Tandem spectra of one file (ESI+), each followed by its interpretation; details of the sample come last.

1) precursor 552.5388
over 40%: 264.2684 [C18H34N+], 250.2529 [C17H32N+]
10 to 40%: 282.2788 [C18H36NO+], 278.2841 [C19H36N+]
up to 10%: 252.2682 [C17H34N+], 82.0653 [C5H8N+], 534.5245 [C35H68NO2+ loss of H2O], 265.2721, 81.0701 [C6H9+], 95.0855 [C7H11+]
Call: Likely formula C35H69NO3 ([M+H]+, ion C35H70NO3+). Estimated probability 0.92. Observed at 6.3 min.

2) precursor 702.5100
over 40%: 184.0736 [C5H15NO4P+], 227.1280 [C12H19O4+]
10 to 40%: 125.0963, 97.1014 [C7H13+], 189.1123 [C9H17O4+], 95.0857 [C7H11+], 81.0701 [C6H9+], 397.2232, 59.0497 [C3H7O+], 83.0857 [C6H11+]
Call: The ion is best explained as C38H73NO8P+. Observed at 6.0 min.

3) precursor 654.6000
over 40%: 60.0449 [C2H6NO+], 280.2633 [C18H34NO+], 262.2528 [C18H32N+], 636.5964 [C40H78NO4+ loss of H2O]
10 to 40%: 95.0856 [C7H11+], 83.0856 [C6H11+], 298.2735 [C18H36NO2+], 133.1014, 151.1120 [C10H15O+], 109.1010 [C8H13+]
Call: Likely formula C40H79NO5 ([M+H]+, ion C40H80NO5+). Class: Sphingolipids. Estimated probability 0.96. Observed at 7.2 min.

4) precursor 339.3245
over 40%: 83.0857 [C6H11+], 97.1014 [C7H13+], 57.0704 [C4H9+], 95.0856 [C7H11+], 81.0702 [C6H9+], 69.0703 [C5H9+], 71.0859 [C5H11+], 109.1015 [C8H13+], 135.1167 [C10H15+], 121.1014
Call: Ion formula C22H43O2+; adduct and structure open. Class: Fatty Acyls. Estimated probability 1.00. Observed at 5.8 min.

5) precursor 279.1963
over 40%: 125.0963, 151.1120 [C10H15O+ loss of C7H12O2], 149.0236, 81.0701 [C6H9+ loss of C11H18O3]
10 to 40%: 111.0809 [C7H11O+ loss of C10H16O2], 107.0857 [C8H11+ loss of C9H16O3], 149.0966 [C10H13O+ loss of C7H14O2], 93.0701 [C7H9+ loss of C10H18O3], 261.1842 [C17H25O2+ loss of H2O], 123.0809
Call: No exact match. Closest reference: FA 18:3;O ([M+H-H2O]+ 277.2162), shifted by +1.9793 (+O -CH2). Ion formula C17H27O3+. The formula is firmer than the structure. Observed at 5.9 min.

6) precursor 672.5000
over 40%: 311.2579 [C19H35O3+]
10 to 40%: 87.0443 [C4H7O2+], 95.0858 [C7H11+], 81.0702 [C6H9+], 83.0858 [C6H11+], 362.2464, 109.1014 [C8H13+], 69.0703 [C5H9+], 121.1013, 67.0547 [C5H7+]
Call: Likely formula C37H70NO7P ([M+H]+, ion C37H71NO7P+). Class: Glycerophospholipids. Estimated probability 0.91. Observed at 5.6 min.

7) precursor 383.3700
over 40%: 383.3680 [C28H47+ precursor], 147.1170 [C11H15+], 161.1328 [C12H17+], 95.0857 [C7H11+], 109.1013 [C8H13+], 81.0702 [C6H9+], 135.1170 [C10H15+], 97.1014 [C7H13+]
10 to 40%: 83.0858 [C6H11+], 175.1485 [C13H19+]
Call: Ion formula C28H47+; adduct and structure open. Class: Steroids and steroid derivatives. Estimated probability 1.00. Observed at 5.6 min.
Candidates, with the chance of each: Campesterol, CC(C)C(C)CCC(C)C1CCC2C3CC=C4CC(O)CCC4(C)C3CCC12C as [M+H-H2O]+ (26%) | 6alpha-hydroxycampestanol, CC(C)C(C)CCC(C)C1CCC2C3CC(O)C4CC(O)CCC4(C)C3CCC12C as [M+H-2H2O]+ (4%) | something else (70%)

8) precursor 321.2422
over 40%: 151.1119 [C10H15O+ loss of C10H18O2], 127.1116 [C8H15O+ loss of C12H18O2], 221.1539 [C14H21O2+ loss of C6H12O]
10 to 40%: 193.1592 [C13H21O+ loss of C7H12O2], 133.1012, 81.0701 [C6H9+], 109.0647 [C7H9O+], 125.0962, 165.1272 [C11H17O+ loss of C9H16O2], 303.2318 [C20H31O2+ loss of H2O]
Call: Ion formula C20H33O3+; adduct and structure open. Estimated probability 1.00. Observed at 6.5 min.

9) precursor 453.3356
over 40%: 453.3369 [C30H45O3+ precursor]
10 to 40%: 407.3316 [C29H43O+ loss of CH2O2], 95.0856 [C7H11+], 81.0701 [C6H9+], 121.1013
up to 10%: 109.1013 [C8H13+], 435.3262 [C30H43O2+ loss of H2O], 135.1168 [C10H15+], 69.0703 [C5H9+], 83.0858 [C6H11+]
Call: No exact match. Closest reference: Ursolic acid, CC1CCC2(C(=O)O)CCC3(C)C(=CCC4C5(C)CCC(O)C(C)(C)C5CCC43C)C2C1C ([M+H]+ 457.3676), shifted by -4.0313 (-H4). So [M+H]+ of C30H44O3. The link is tentative. Observed at 5.8 min.

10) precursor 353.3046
over 40%: 335.2947 [C22H39O2+ loss of H2O], 95.0857 [C7H11+]
10 to 40%: 121.1014, 81.0702 [C6H9+], 109.1014 [C8H13+], 135.1170 [C10H15+], 57.0705 [C4H9+], 317.2840 [C22H37O+ loss of 2 H2O], 71.0860 [C5H11+], 83.0858 [C6H11+]
Call: Ion formula C22H41O3+; adduct and structure open. Estimated probability 0.99. Observed at 5.7 min.

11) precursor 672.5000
over 40%: 311.2576 [C19H35O3+], 164.0085
10 to 40%: 120.9662, 81.0701 [C6H9+], 362.2458, 95.0856 [C7H11+], 83.0857 [C6H11+], 283.2265 [C17H31O3+], 69.0702 [C5H9+], 121.1012
Call: Likely formula C37H70NO7P ([M+H]+, ion C37H71NO7P+). Class: Glycerophospholipids. Estimated probability 0.90. Observed at 7.7 min.

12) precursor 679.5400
over 40%: 538.5200 [C34H68NO3+ loss of C2H8NO4P]
10 to 40%: 326.3054 [C20H40NO2+], 539.5232, 95.0857 [C7H11+], 81.0701 [C6H9+], 308.2942 [C20H38NO+]
up to 10%: 67.0546 [C5H7+], 109.1013 [C8H13+], 266.2844 [C18H36N+], 520.5093 [C34H66NO2+ loss of C2H10NO5P]
Call: [M+H]+ of PE-Cer 34:0;O3, C36H75N2O7P. Estimated probability 0.90. Observed at 5.6 min.

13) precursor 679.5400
over 40%: 538.5195 [C34H68NO3+ loss of C2H8NO4P]
10 to 40%: 326.3052 [C20H40NO2+], 539.5225, 95.0856 [C7H11+]
up to 10%: 81.0701 [C6H9+], 308.2943 [C20H38NO+], 67.0546 [C5H7+], 520.5082 [C34H66NO2+ loss of C2H10NO5P], 266.2840 [C18H36N+], 109.1012 [C8H13+]
Call: [M+H]+ of PE-Cer 34:0;O3, C36H75N2O7P. Estimated probability 0.92. Observed at 7.7 min.

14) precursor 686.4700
over 40%: 164.0085 [C2H8NNaO4P+], 120.9662
10 to 40%: 523.4721, 545.4537 [C33H62NaO4+ loss of C2H8NO4P], 95.0856 [C7H11+]
up to 10%: 81.0701 [C6H9+], 643.4316 [C33H65NaO8P+ loss of C2H5N], 686.4715 [C35H70NNaO8P+ precursor], 57.0704 [C4H9+], 71.0859 [C5H11+]
Call: Likely formula C35H70NO8P ([M+Na]+, ion C35H70NNaO8P+). Class: Glycerophospholipids. Estimated probability 0.96. Observed at 7.7 min.

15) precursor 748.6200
over 40%: 184.0734 [C5H15NO4P+]
10 to 40%: 95.0854 [C7H11+], 121.1016, 119.0854 [C9H11+], 385.2737, 185.0763, 81.0701 [C6H9+], 93.0699 [C7H9+], 109.1014 [C8H13+]
up to 10%: 107.0855 [C8H11+]
Call: Lipid: PC O-34:0 (C42H86NO7P, [M+H]+). Observed at 6.4 min.

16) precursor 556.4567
over 40%: 87.0442 [C4H7O2+], 209.1174 [C12H17O3+]
10 to 40%: 81.0701 [C6H9+], 167.1068 [C10H15O2+], 191.1067 [C12H15O2+], 59.0496 [C3H7O+], 163.1119 [C11H15O+], 101.0599 [C5H9O2+], 149.0964 [C10H13O+]
up to 10%: 227.1281 [C12H19O4+]
Call: Likely formula C32H58O6 ([M+NH4]+, ion C32H62NO6+). Estimated probability 0.85. Observed at 6.4 min.

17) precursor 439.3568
over 40%: 439.3571 [C30H47O2+ precursor], 87.0443 [C4H7O2+], 95.0857 [C7H11+]
10 to 40%: 421.3468 [C30H45O+ loss of H2O], 109.1012 [C8H13+], 81.0702 [C6H9+], 57.0705 [C4H9+], 59.0498 [C3H7O+], 121.1014
up to 10%: 71.0860 [C5H11+]
Call: Ion formula C30H47O2+; adduct and structure open. Estimated probability 1.00. Observed at 6.1 min.

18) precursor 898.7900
over 40%: 81.0701 [C6H9+], 95.0856 [C7H11+], 67.0546 [C5H7+], 601.5203 [C39H69O4+], 109.1013 [C8H13+]
10 to 40%: 69.0702 [C5H9+], 121.1013, 83.0859 [C6H11+], 599.5053 [C39H67O4+], 93.0701 [C7H9+]
Call: Level 3: TG 54:5 | C57H100O6 | [M+NH4]+. Observed at 6.3 min.

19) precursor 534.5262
over 40%: 264.2685 [C18H34N+], 250.2530 [C17H32N+]
10 to 40%: 282.2789 [C18H36NO+], 252.2689 [C17H34N+]
up to 10%: 278.2840 [C19H36N+], 82.0652 [C5H8N+], 268.2635 [C17H34NO+], 534.5270 [C35H68NO2+ precursor], 81.0702 [C6H9+], 238.2529 [C16H32N+]
Call: Cer 35:1;O2, C35H69NO3, [M+H-H2O]+; ceramide by its class-specific fragments. Observed at 6.3 min.

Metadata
Species: Homo sapiens
Mass spectrometer: Q Exactive
Preparation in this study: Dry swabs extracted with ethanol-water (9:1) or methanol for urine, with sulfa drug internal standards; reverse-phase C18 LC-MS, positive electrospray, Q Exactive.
Extract: ethanol-water (9:1)
Material: vagina
Clinical group: healthy
Method: C18 positive ESI, Q Exactive
Dataset: Amerindians UrbanizationGradient
